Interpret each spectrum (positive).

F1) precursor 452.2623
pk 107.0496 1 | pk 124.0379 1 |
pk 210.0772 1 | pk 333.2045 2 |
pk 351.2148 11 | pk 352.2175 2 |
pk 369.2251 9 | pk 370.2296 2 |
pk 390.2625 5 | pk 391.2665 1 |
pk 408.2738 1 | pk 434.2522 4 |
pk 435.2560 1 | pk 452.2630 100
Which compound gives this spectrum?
C22H39NNaO7+; most likely C22H39NO7 as [M+Na]+. No structure assigned. Estimated probability 0.99. Observed at 786 s.

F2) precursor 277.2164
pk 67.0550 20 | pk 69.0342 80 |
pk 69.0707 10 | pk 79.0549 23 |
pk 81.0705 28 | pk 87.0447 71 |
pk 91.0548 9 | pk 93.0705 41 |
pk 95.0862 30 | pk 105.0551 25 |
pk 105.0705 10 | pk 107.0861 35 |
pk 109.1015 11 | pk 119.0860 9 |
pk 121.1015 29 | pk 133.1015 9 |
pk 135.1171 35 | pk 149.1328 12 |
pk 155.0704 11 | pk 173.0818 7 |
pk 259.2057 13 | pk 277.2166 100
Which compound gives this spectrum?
The ion is C18H29O2+. Estimated probability 1.00. Observed at 787 s.

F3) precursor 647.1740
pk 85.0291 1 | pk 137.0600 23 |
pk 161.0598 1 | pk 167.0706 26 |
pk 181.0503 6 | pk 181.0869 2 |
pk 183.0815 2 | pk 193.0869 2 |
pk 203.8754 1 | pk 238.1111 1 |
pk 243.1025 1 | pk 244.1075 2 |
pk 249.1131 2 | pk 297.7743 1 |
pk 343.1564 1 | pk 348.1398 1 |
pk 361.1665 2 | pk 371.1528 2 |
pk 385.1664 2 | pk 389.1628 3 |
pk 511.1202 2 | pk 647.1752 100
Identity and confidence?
No annotation. Observed at 790 s.

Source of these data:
Sample origin: Cyrtopodium glutiniferum
Mass spectrometer: Q Exactive Plus
Study design: Extracts of the orchid Cyrtopodium glutiniferum from the Brazilian Atlantic Forest were profiled by LC-MS for bioprospecting of potentially therapeutic compounds. Runs come from two sample groups, each with three samples injected in triplicate.
Preparation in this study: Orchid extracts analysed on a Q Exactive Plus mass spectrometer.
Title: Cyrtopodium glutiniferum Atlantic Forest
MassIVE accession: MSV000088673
